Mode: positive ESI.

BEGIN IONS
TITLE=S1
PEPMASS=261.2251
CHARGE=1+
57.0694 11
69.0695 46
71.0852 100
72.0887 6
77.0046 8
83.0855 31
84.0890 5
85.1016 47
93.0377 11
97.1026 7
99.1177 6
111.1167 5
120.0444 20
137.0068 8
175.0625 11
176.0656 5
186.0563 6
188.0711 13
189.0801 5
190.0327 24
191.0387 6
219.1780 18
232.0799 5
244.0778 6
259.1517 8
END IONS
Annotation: C15H33OS+; most likely C15H32OS as [M+H]+. No structure assigned. Retention time: 27.7 min.
Ranked candidates for C15H32OS [M+H]+: 1-propylsulfinyldodecane, CCCCCCCCCCCCS(=O)CCC: 0.21; other: 0.79
Fragment ions: 219.1780 C12H27OS+ loss of C3H6; 111.1167 C8H15+; 99.1177 C7H15+; 93.0377 C3H9OS+; 85.1016 C6H13+; 83.0855 C6H11+; 71.0852 C5H11+; 69.0695 C5H9+; 57.0694 C4H9+

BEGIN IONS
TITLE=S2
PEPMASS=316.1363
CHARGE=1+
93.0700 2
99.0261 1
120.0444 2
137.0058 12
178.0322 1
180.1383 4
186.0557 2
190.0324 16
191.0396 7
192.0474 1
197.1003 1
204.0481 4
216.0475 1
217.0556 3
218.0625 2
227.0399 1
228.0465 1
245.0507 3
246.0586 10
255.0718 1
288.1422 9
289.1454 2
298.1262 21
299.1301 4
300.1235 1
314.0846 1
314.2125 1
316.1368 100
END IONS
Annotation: C18H22NO2S+; most likely C18H21NO2S as [M+H]+. No structure assigned. Retention time: 28.8 min.
Fragment ions: 316.1368 C18H22NO2S+ (precursor); 298.1262 C18H20NOS+ loss of H2O; 288.1422 C17H22NOS+ loss of CO; 246.0586 C13H12NO2S+ loss of C5H10; 245.0507 C13H11NO2S+•; 217.0556 C12H11NOS+•; 216.0475 C12H10NOS+; 204.0481 C11H10NOS+; 197.1003 C11H17OS+; 192.0474 C10H10NOS+; 191.0396 C10H9NOS+•; 186.0557 C11H8NO2+; 180.1383 C11H18NO+; 178.0322 C9H8NOS+; 137.0058 C7H5OS+; 120.0444 C7H6NO+; 99.0261 C5H7S+; 93.0700 C7H9+

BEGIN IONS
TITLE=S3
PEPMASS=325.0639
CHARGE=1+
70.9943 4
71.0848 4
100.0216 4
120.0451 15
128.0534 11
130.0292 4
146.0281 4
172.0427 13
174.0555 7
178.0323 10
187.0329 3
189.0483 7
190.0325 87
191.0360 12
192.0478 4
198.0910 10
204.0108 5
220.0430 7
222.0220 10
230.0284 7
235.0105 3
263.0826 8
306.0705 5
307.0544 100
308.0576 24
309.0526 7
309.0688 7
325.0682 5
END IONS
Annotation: Ion formula probably C17H13N2O3S+. Retention time: 27.8 min.
Fragment ions: 325.0682 C17H13N2O3S+ (precursor); 307.0544 C17H11N2O2S+ loss of H2O; 263.0826 C16H11N2O2+ loss of CH2OS; 222.0220 C10H8NO3S+; 220.0430 C11H10NO2S+; 204.0108 C10H6NO2S+; 189.0483 C10H9N2S+; 178.0323 C9H8NOS+; 174.0555 C10H8NO2+; 120.0451 C7H6NO+; 100.0216 C4H6NS+; 70.9943 C3H3S+

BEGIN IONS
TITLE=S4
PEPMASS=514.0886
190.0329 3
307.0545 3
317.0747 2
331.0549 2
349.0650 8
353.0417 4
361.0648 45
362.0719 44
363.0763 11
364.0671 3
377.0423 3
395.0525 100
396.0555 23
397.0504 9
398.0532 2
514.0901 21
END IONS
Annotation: No confident match or formula. Retention time: 27.4 min.

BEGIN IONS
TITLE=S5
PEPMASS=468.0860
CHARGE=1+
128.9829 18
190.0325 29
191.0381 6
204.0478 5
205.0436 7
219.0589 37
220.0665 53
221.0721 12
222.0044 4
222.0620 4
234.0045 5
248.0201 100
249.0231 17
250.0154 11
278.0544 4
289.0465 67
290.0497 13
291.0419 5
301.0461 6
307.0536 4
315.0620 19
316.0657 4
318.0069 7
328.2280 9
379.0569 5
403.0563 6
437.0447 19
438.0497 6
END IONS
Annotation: C23H22N3O2S3+; most likely C23H21N3O2S3 as [M+H]+. No structure assigned. Retention time: 28.9 min.
Fragment ions: 437.0447 C22H17N2O2S3+ loss of CH5N; 403.0563 C22H15N2O2S2+ loss of CH7NS; 379.0569 C20H15N2O2S2+ loss of C3H7NS; 318.0069 C15H12NOS3+; 315.0620 C16H15N2OS2+; 301.0461 C15H13N2OS2+; 289.0465 C14H13N2OS2+; 248.0201 C12H10NOS2+; 234.0045 C11H8NOS2+; 220.0665 C11H12N2OS+•; 219.0589 C11H11N2OS+; 205.0436 C10H9N2OS+; 204.0478 C11H10NOS+; 128.9829 C5H5S2+

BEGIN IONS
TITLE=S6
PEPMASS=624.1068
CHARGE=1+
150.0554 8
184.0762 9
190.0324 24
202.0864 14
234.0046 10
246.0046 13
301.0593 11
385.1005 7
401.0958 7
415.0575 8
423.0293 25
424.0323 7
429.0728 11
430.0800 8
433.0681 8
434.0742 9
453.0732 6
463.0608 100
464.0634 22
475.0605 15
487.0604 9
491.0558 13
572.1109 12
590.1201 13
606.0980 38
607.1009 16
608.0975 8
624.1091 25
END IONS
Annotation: Level 4: C25H18FN9O8S | [M+H]+. Retention time: 28.4 min.
Fragment ions: 624.1091 C25H19FN9O8S+ (precursor); 606.0980 C25H17FN9O7S+ loss of H2O; 590.1201 C25H17FN9O8+ loss of H2S

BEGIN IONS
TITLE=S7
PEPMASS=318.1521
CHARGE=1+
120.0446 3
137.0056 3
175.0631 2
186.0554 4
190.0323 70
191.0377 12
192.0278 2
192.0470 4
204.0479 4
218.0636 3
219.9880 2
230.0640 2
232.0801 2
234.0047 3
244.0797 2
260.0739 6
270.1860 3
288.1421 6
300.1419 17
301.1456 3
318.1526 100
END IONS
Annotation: Ion formula C18H24NO2S+; adduct and structure open. Retention time: 28.6 min.
Fragment ions: 318.1526 C18H24NO2S+ (precursor); 300.1419 C18H22NOS+ loss of H2O; 288.1421 C17H22NOS+ loss of CH2O; 270.1860 C18H24NO+ loss of OS; 260.0739 C14H14NO2S+ loss of C4H10; 218.0636 C12H12NOS+; 204.0479 C11H10NOS+; 192.0470 C10H10NOS+; 186.0554 C11H8NO2+; 137.0056 C7H5OS+; 120.0446 C7H6NO+

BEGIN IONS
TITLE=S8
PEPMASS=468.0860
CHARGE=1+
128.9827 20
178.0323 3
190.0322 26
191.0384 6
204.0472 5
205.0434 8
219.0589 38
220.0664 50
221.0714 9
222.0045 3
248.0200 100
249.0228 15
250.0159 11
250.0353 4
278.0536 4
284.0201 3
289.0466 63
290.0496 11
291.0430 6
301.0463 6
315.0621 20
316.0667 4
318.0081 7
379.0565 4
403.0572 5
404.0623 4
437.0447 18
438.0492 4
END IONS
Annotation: C23H22N3O2S3+; most likely C23H21N3O2S3 as [M+H]+. No structure assigned. Retention time: 29.1 min.
Fragment ions: 437.0447 C22H17N2O2S3+ loss of CH5N; 403.0572 C22H15N2O2S2+ loss of CH7NS; 318.0081 C15H12NOS3+; 315.0621 C16H15N2OS2+; 301.0463 C15H13N2OS2+; 289.0466 C14H13N2OS2+; 248.0200 C12H10NOS2+; 220.0664 C11H12N2OS+•; 219.0589 C11H11N2OS+; 205.0434 C10H9N2OS+; 204.0472 C11H10NOS+; 128.9827 C5H5S2+

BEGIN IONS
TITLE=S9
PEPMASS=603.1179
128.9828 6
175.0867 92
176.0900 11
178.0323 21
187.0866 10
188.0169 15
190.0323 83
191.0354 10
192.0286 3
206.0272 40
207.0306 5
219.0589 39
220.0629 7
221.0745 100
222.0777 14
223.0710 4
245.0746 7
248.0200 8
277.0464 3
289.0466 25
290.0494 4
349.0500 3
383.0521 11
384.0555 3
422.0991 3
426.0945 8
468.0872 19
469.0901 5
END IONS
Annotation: Not annotated. Retention time: 28.5 min.

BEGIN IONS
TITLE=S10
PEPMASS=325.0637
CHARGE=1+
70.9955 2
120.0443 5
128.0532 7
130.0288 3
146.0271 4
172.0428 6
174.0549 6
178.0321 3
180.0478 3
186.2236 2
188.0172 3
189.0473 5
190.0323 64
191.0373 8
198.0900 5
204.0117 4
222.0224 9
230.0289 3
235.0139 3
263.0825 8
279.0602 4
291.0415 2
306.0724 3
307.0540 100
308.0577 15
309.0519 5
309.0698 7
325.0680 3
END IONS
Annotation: Ion formula probably C17H13N2O3S+. Retention time: 27.9 min.
Fragment ions: 325.0680 C17H13N2O3S+ (precursor); 307.0540 C17H11N2O2S+ loss of H2O; 263.0825 C16H11N2O2+ loss of CH2OS; 222.0224 C10H8NO3S+; 204.0117 C10H6NO2S+; 189.0473 C10H9N2S+; 174.0549 C10H8NO2+; 120.0443 C7H6NO+

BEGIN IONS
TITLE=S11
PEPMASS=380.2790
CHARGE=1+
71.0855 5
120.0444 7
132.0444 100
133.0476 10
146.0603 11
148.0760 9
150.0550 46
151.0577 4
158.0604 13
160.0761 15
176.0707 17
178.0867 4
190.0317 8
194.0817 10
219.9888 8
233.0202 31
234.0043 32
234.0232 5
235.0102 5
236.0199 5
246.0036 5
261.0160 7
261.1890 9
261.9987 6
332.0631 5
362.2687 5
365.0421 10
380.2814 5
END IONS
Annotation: C22H38NO4+; most likely C22H37NO4 as [M+H]+. No structure assigned. Retention time: 29.4 min.
Ranked candidates for C22H37NO4 [M+H]+: CCCCCCCCCCCCOCC(O)CNc1ccccc1C(=O)O (in silico): 0.16; other: 0.84
Fragment ions: 380.2814 C22H38NO4+ (precursor); 362.2687 C22H36NO3+ loss of H2O; 194.0817 C10H12NO3+; 178.0867 C10H12NO2+; 176.0707 C10H10NO2+; 160.0761 C10H10NO+; 158.0604 C10H8NO+; 150.0550 C8H8NO2+; 148.0760 C9H10NO+; 146.0603 C9H8NO+; 132.0444 C8H6NO+; 120.0444 C7H6NO+; 71.0855 C5H11+

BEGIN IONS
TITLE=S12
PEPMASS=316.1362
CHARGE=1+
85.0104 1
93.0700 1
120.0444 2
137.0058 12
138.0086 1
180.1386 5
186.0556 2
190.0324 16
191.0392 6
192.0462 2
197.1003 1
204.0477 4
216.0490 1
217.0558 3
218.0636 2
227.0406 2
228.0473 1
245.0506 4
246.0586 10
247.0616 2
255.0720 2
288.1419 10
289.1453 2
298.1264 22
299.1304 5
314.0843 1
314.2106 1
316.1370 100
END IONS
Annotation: C18H22NO2S+; most likely C18H21NO2S as [M+H]+. No structure assigned. Retention time: 28.8 min.
Fragment ions: 316.1370 C18H22NO2S+ (precursor); 298.1264 C18H20NOS+ loss of H2O; 288.1419 C17H22NOS+ loss of CO; 246.0586 C13H12NO2S+ loss of C5H10; 245.0506 C13H11NO2S+•; 228.0473 C13H10NOS+ loss of C5H12O; 218.0636 C12H12NOS+ loss of C6H10O; 217.0558 C12H11NOS+•; 216.0490 C12H10NOS+; 204.0477 C11H10NOS+; 197.1003 C11H17OS+; 191.0392 C10H9NOS+•; 186.0556 C11H8NO2+; 180.1386 C11H18NO+; 137.0058 C7H5OS+; 120.0444 C7H6NO+; 93.0700 C7H9+; 85.0104 C4H5S+

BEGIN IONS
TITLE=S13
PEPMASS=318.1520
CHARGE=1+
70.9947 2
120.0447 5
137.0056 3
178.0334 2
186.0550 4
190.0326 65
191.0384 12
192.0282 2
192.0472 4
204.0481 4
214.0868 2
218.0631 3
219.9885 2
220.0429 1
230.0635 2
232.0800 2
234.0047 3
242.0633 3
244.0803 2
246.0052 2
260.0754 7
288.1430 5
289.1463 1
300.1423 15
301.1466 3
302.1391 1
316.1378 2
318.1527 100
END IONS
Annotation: Ion formula C18H24NO2S+; adduct and structure open. Retention time: 28.6 min.
Fragment ions: 318.1527 C18H24NO2S+ (precursor); 300.1423 C18H22NOS+ loss of H2O; 288.1430 C17H22NOS+ loss of CH2O; 218.0631 C12H12NOS+; 204.0481 C11H10NOS+; 192.0472 C10H10NOS+; 186.0550 C11H8NO2+; 137.0056 C7H5OS+; 120.0447 C7H6NO+

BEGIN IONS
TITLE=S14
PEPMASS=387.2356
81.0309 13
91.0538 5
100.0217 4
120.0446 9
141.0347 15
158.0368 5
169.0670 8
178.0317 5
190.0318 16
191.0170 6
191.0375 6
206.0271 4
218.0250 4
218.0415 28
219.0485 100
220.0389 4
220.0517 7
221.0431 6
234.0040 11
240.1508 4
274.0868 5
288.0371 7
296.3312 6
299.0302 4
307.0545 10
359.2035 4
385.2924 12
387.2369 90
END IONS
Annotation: No annotation. Retention time: 29.1 min.

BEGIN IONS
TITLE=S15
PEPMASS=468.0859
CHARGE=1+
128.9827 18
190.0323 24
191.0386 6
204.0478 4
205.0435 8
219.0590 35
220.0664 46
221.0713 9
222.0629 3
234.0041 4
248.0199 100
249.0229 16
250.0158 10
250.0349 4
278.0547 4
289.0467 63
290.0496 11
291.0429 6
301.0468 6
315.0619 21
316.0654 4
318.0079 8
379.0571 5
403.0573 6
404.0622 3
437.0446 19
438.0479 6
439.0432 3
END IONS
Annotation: C23H22N3O2S3+; most likely C23H21N3O2S3 as [M+H]+. No structure assigned. Retention time: 29.0 min.
Fragment ions: 437.0446 C22H17N2O2S3+ loss of CH5N; 403.0573 C22H15N2O2S2+ loss of CH7NS; 379.0571 C20H15N2O2S2+ loss of C3H7NS; 318.0079 C15H12NOS3+; 315.0619 C16H15N2OS2+; 301.0468 C15H13N2OS2+; 289.0467 C14H13N2OS2+; 250.0349 C12H12NOS2+; 248.0199 C12H10NOS2+; 220.0664 C11H12N2OS+•; 219.0590 C11H11N2OS+; 205.0435 C10H9N2OS+; 204.0478 C11H10NOS+; 128.9827 C5H5S2+

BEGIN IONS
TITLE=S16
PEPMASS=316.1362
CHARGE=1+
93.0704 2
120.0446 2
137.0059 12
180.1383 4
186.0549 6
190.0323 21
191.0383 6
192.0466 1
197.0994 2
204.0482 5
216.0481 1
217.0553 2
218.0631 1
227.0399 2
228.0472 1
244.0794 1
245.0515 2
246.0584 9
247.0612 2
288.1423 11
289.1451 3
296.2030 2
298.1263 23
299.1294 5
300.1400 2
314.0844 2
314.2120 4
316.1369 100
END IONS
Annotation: C18H22NO2S+; most likely C18H21NO2S as [M+H]+. No structure assigned. Retention time: 28.7 min.
Fragment ions: 316.1369 C18H22NO2S+ (precursor); 298.1263 C18H20NOS+ loss of H2O; 288.1423 C17H22NOS+ loss of CO; 246.0584 C13H12NO2S+ loss of C5H10; 244.0794 C14H14NOS+ loss of C4H8O; 228.0472 C13H10NOS+ loss of C5H12O; 218.0631 C12H12NOS+ loss of C6H10O; 217.0553 C12H11NOS+•; 216.0481 C12H10NOS+; 204.0482 C11H10NOS+; 197.0994 C11H17OS+; 186.0549 C11H8NO2+; 180.1383 C11H18NO+; 137.0059 C7H5OS+; 120.0446 C7H6NO+; 93.0704 C7H9+

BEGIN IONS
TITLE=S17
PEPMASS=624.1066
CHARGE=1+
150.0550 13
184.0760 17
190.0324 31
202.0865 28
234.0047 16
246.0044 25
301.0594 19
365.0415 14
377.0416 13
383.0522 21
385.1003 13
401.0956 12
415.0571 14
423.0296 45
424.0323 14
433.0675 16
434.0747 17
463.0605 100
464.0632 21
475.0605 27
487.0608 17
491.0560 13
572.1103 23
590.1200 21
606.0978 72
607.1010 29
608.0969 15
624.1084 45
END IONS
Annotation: C25H19FN9O8S+ fits the precursor and fragments; [M+H]+ of C25H18FN9O8S. Structure not assigned. Retention time: 28.5 min.
Fragment ions: 624.1084 C25H19FN9O8S+ (precursor); 606.0978 C25H17FN9O7S+ loss of H2O; 590.1200 C25H17FN9O8+ loss of H2S

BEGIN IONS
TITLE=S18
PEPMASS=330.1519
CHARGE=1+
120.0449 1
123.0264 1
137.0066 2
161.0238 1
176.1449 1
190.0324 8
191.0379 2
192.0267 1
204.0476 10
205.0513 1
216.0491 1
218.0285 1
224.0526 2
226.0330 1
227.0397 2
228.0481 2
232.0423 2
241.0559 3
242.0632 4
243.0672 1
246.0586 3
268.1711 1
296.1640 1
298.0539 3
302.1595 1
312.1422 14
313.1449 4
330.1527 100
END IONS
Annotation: C19H24NO2S+; most likely C19H23NO2S as [M+H]+. No structure assigned. Retention time: 29.5 min.
Fragment ions: 330.1527 C19H24NO2S+ (precursor); 312.1422 C19H22NOS+ loss of H2O; 296.1640 C19H22NO2+ loss of H2S; 246.0586 C13H12NO2S+ loss of C6H12; 242.0632 C14H12NOS+ loss of C5H12O; 241.0559 C14H11NOS+•; 232.0423 C12H10NO2S+ loss of C7H14; 228.0481 C13H10NOS+; 227.0397 C13H9NOS+•; 204.0476 C11H10NOS+; 137.0066 C7H5OS+; 123.0264 C7H7S+; 120.0449 C7H6NO+

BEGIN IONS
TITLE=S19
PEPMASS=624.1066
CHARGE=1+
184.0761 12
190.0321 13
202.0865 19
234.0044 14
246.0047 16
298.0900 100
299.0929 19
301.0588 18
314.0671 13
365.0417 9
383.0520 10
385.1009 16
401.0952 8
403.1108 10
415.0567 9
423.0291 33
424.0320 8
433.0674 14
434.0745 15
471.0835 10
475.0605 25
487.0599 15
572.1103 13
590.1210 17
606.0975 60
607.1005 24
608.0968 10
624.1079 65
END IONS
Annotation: Formula only (level 4): ion C25H30BrF3NO9+; adduct uncertain. Retention time: 29.0 min.
Fragment ions: 624.1079 C25H30BrF3NO9+ (precursor); 606.0975 C25H28BrF3NO8+ loss of H2O; 487.0599 C20H24BrO9+; 475.0605 C19H24BrO9+; 423.0291 C15H20BrO9+; 365.0417 C11H20BrF2O6+; 301.0588 C17H18Br+; 246.0047 C8H5FNO7+; 202.0865 C12H12NO2+

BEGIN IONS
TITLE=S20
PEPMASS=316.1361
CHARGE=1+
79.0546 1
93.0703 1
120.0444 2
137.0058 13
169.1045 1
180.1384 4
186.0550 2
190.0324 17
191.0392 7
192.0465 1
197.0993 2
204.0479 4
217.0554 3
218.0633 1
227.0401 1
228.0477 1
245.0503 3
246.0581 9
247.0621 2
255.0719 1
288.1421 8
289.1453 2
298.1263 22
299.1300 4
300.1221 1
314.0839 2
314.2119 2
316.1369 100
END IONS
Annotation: C18H22NO2S+; most likely C18H21NO2S as [M+H]+. No structure assigned. Retention time: 28.8 min.
Fragment ions: 316.1369 C18H22NO2S+ (precursor); 298.1263 C18H20NOS+ loss of H2O; 288.1421 C17H22NOS+ loss of CO; 246.0581 C13H12NO2S+ loss of C5H10; 245.0503 C13H11NO2S+•; 228.0477 C13H10NOS+ loss of C5H12O; 218.0633 C12H12NOS+ loss of C6H10O; 217.0554 C12H11NOS+•; 204.0479 C11H10NOS+; 197.0993 C11H17OS+; 191.0392 C10H9NOS+•; 186.0550 C11H8NO2+; 180.1384 C11H18NO+; 169.1045 C10H17S+; 137.0058 C7H5OS+; 120.0444 C7H6NO+; 93.0703 C7H9+; 79.0546 C6H7+

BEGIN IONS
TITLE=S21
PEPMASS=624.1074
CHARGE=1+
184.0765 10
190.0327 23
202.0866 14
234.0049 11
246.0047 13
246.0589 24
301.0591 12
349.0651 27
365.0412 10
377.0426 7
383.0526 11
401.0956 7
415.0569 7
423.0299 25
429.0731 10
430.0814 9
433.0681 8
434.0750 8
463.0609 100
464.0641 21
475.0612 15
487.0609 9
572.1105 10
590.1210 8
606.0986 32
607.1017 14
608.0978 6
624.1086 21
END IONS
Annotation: Formula C27H16F3N7O8 ([M+H]+), rings plus double bonds: 22. No structure assigned. Retention time: 27.4 min.
Fragment ions: 624.1086 C27H17F3N7O8+ (precursor); 606.0986 C27H15F3N7O7+ loss of H2O; 246.0047 C8H5FNO7+

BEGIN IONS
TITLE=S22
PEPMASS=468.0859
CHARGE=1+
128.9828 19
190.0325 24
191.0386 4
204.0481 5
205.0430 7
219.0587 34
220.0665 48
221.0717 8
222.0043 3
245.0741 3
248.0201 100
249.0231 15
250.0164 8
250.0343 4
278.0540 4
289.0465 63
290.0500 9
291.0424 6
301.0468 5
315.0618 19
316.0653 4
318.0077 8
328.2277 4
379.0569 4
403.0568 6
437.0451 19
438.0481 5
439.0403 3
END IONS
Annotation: C23H22N3O2S3+; most likely C23H21N3O2S3 as [M+H]+. No structure assigned. Retention time: 29.0 min.
Fragment ions: 437.0451 C22H17N2O2S3+ loss of CH5N; 403.0568 C22H15N2O2S2+ loss of CH7NS; 318.0077 C15H12NOS3+; 315.0618 C16H15N2OS2+; 301.0468 C15H13N2OS2+; 289.0465 C14H13N2OS2+; 248.0201 C12H10NOS2+; 220.0665 C11H12N2OS+•; 219.0587 C11H11N2OS+; 205.0430 C10H9N2OS+; 204.0481 C11H10NOS+; 128.9828 C5H5S2+

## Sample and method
Source: Pseudomonas aeruginosa
MS platform: maXis
Preparation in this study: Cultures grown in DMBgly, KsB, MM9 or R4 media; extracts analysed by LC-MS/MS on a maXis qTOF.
Run details: strain: TUEPA; medium: DMBgly
Dataset: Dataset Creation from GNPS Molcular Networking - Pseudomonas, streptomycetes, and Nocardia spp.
